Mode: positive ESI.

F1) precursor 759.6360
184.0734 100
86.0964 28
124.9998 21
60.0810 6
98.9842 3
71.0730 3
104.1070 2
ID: Fragments are those of a sphingomyelin. Mass fits SM 38:1;O2, C43H87N2O6P, as [M+H]+. Sum composition; the individual chains are not resolved. It comes off at 3.3 min.

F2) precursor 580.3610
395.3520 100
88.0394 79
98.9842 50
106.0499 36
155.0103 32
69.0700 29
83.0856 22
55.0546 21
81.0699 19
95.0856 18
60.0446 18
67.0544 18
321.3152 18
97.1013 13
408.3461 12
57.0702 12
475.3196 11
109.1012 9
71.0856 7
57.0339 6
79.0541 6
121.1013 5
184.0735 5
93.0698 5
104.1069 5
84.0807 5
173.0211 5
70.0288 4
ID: C28H55NO9P+; most likely C28H54NO9P as [M+H]+. No structure assigned. Likely class: Glycerophospholipids. (p = 0.98). It comes off at 3.0 min.

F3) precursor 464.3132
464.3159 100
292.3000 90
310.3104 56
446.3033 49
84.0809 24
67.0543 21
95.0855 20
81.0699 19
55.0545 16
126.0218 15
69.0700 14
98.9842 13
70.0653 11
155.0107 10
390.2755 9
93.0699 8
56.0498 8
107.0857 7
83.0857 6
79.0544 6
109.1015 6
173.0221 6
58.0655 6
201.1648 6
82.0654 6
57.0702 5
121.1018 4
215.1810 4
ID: C23H47NO6P+; most likely C23H46NO6P as [M+H]+. No structure assigned. Likely class: Glycerophospholipids. (p = 0.96). It comes off at 3.1 min.
Ranked candidates for C23H46NO6P [M+H]+: 0.13 CCCCCC=CCC=CCCCCCCCCNCCOP(=O)(O)OCC(O)CO (in silico); 0.87 none of these

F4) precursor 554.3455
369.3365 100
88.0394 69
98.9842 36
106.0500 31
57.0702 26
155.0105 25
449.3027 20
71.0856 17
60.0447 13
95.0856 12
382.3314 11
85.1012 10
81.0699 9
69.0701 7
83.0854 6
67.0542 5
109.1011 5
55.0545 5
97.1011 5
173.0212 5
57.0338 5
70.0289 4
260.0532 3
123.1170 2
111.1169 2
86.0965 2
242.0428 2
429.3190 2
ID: [M+H]+ of LPS 20:0, C26H52NO9P. (p = 0.95). It comes off at 3.3 min.

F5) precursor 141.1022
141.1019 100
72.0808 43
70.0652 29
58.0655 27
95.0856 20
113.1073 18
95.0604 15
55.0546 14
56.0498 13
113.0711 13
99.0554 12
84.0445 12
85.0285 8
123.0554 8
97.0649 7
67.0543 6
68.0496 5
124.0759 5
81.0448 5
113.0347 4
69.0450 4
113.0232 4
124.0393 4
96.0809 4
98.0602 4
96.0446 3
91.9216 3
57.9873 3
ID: Composition C7H13N2O+; not identified further. (p = 0.97). It comes off at 3.2 min.

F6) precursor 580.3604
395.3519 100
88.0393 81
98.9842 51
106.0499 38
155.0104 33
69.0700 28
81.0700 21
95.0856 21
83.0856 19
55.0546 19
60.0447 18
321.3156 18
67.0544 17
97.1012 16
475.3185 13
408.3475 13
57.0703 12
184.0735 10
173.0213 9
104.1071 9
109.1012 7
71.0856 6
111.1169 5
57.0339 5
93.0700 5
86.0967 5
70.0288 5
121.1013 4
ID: C28H55NO9P+; most likely C28H54NO9P as [M+H]+. No structure assigned. Likely class: Glycerophospholipids. (p = 0.99). It comes off at 3.3 min.

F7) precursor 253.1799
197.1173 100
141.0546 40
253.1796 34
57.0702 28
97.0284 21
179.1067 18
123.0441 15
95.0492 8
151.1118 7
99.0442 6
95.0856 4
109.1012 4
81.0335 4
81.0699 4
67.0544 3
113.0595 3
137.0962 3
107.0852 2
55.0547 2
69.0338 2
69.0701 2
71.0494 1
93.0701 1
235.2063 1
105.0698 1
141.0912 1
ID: C15H25O3+; most likely C15H24O3 as [M+H]+. No structure assigned. (p = 0.95). It comes off at 3.0 min.
Ranked candidates for C15H24O3 [M+H]+: 0.09 5,7-ditert-butyl-8-oxabicyclo[3.2.1]octane-3,6-dione, CC(C)(C)C1C(=O)C2(C(C)(C)C)CC(=O)CC1O2; 0.04 CC(C)(C)CC(=O)C=CC=CC(=O)OC(C)(C)C (in silico); 0.87 none of these

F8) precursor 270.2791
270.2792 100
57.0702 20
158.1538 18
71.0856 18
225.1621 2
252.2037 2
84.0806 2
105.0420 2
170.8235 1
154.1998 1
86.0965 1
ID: C17H36NO+; most likely C17H35NO as [M+H]+. No structure assigned. (p = 0.96). It comes off at 3.4 min.
Ranked candidates for C17H35NO [M+H]+: 0.28 N,N-bis(2-ethylhexyl)formamide, CCCCC(CC)CN(C=O)CC(CC)CCCC; 0.06 N,N-dioctylformamide, CCCCCCCCN(C=O)CCCCCCCC; 0.04 N-octylnonanamide, CCCCCCCCNC(=O)CCCCCCCC; 0.62 none of these

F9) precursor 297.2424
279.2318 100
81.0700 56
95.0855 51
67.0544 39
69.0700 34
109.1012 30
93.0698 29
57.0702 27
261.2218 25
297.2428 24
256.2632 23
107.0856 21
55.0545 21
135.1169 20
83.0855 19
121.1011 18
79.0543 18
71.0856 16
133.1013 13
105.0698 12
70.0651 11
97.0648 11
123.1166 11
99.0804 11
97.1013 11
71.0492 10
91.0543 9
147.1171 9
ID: C18H32O3, seen as [M+H]+: FA 18:2;O. (fatty acid). It comes off at 2.9 min.

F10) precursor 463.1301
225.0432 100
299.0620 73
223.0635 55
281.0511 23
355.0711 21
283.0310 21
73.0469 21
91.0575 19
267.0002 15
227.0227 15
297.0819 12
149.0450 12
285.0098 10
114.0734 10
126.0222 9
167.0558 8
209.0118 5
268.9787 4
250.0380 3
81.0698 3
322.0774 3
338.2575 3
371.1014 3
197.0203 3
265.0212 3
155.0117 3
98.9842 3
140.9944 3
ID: [M+H-2H2O]+ of C23H25F3N2O5S; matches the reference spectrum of CC1CN(c2ccc(OC(F)(F)F)cc2)CC(C)N1S(=O)(=O)c1cccc2c1CC(C(=O)O)C2. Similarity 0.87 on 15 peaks. It comes off at 3.3 min.

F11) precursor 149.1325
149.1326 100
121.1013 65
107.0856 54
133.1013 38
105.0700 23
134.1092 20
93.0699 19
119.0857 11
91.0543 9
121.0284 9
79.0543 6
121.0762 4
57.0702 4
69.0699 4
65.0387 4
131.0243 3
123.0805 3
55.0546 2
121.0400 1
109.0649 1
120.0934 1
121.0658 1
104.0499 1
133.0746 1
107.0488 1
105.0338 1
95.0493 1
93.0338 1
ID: Composition C11H17+; not identified further. (p = 1.00). It comes off at 2.9 min.

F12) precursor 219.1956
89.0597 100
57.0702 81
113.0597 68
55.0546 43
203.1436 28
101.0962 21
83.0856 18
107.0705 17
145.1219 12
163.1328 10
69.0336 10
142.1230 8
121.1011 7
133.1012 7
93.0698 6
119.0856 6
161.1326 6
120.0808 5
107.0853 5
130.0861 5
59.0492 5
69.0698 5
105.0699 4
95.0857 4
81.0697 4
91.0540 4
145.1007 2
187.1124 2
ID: C12H27O3+; most likely C12H26O3 as [M+H]+. No structure assigned. Likely class: Organooxygen compounds. (p = 0.99). It comes off at 3.0 min.
Ranked candidates for C12H26O3 [M+H]+: 0.33 1-[2-(2-butoxyethoxy)ethoxy]butane, CCCCOCCOCCOCCCC; 0.67 none of these

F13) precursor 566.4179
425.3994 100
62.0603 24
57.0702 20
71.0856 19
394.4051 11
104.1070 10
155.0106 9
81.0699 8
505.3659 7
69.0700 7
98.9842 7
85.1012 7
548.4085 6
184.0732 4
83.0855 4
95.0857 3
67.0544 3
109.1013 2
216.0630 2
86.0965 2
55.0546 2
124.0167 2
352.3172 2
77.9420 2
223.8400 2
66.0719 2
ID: lysophosphatidylethanolamine; LPE 24:0; C29H60NO7P; [M+H]+. It comes off at 3.4 min.

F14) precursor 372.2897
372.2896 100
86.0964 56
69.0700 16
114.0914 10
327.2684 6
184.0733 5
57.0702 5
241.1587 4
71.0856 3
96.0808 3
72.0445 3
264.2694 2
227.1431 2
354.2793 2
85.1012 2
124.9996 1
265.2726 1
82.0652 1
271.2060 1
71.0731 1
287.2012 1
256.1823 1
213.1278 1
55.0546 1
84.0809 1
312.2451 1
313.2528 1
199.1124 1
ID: Composition C24H38NO2+; not identified further. (p = 0.99). It comes off at 3.3 min.

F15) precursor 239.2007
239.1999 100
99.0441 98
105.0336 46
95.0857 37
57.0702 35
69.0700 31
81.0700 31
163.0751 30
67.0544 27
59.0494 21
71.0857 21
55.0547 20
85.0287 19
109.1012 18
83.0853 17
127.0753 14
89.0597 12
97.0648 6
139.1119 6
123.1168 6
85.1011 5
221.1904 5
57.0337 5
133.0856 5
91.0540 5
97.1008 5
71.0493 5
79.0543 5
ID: Composition C15H27O2+; not identified further. (p = 1.00). It comes off at 3.2 min.

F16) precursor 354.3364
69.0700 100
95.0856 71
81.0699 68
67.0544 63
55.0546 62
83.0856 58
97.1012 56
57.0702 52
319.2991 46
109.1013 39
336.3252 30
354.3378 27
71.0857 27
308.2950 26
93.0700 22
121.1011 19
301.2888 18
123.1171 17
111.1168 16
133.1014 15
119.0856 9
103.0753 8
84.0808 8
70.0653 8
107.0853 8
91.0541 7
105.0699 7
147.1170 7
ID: Composition C22H44NO2+; not identified further. (p = 1.00). It comes off at 3.4 min.

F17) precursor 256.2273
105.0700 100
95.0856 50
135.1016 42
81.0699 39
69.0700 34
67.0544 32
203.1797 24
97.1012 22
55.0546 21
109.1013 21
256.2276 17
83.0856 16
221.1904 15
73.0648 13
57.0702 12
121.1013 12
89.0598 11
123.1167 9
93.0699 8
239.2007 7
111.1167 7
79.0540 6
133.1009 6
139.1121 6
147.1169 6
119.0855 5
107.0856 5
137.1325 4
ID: Composition C15H30NO2+; not identified further. (p = 1.00). It comes off at 2.9 min.

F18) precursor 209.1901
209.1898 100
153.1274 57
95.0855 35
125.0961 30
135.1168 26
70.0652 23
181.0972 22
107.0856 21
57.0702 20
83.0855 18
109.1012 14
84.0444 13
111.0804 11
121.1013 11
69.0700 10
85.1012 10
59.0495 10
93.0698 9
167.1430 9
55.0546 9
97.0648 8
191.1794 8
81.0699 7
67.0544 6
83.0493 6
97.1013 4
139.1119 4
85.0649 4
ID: Level 2: 2,4,7,9-Tetramethyl-5-decyne-4,7-diol | C14H26O2 | [M+H-H2O]+ | CC(C)CC(C)(O)C#CC(C)(O)CC(C)C. Class: Organic oxygen compounds / Organooxygen compounds. It comes off at 3.1 min.

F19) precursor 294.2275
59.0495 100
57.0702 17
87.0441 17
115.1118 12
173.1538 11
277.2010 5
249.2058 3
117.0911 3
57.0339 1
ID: C14H32NO5+; most likely C14H28O5 as [M+NH4]+. No structure assigned. (p = 0.96). It comes off at 3.0 min.

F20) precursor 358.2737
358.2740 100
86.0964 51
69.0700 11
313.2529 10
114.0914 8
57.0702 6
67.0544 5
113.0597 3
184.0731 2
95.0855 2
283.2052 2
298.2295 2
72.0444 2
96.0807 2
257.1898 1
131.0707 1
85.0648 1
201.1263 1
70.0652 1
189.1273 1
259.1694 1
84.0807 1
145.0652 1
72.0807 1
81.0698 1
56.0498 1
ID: Composition C23H36NO2+; not identified further. (p = 0.98). It comes off at 3.2 min.

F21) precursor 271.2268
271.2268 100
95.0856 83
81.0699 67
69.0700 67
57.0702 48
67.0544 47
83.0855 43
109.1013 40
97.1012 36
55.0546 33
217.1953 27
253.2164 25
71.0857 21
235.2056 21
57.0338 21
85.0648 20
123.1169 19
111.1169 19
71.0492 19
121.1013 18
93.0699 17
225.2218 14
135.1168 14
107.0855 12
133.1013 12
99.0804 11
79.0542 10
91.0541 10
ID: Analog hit: FA 16:1 | [M+H]+ | delta +15.9949 | +O. Likely C16H30O3, observed as [M+H]+. Most simply an extra oxygen (hydroxylated or oxidized form), position undetermined. The scaffold is a hypothesis. It comes off at 3.1 min.

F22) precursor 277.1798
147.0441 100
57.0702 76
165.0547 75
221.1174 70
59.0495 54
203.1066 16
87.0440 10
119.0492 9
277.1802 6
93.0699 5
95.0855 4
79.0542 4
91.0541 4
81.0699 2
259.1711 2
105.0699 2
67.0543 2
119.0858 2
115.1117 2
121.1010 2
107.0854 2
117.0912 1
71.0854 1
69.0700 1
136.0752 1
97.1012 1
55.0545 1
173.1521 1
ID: Composition C17H25O3+; not identified further. (p = 1.00). It comes off at 3.0 min.

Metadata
MS platform: Q Exactive
Study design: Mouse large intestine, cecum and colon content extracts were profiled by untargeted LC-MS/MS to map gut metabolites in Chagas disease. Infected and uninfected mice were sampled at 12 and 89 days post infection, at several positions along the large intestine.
Run type: blank
Method: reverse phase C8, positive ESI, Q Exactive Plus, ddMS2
Title: Mice GIMap Large-Intestine Positive
Accession: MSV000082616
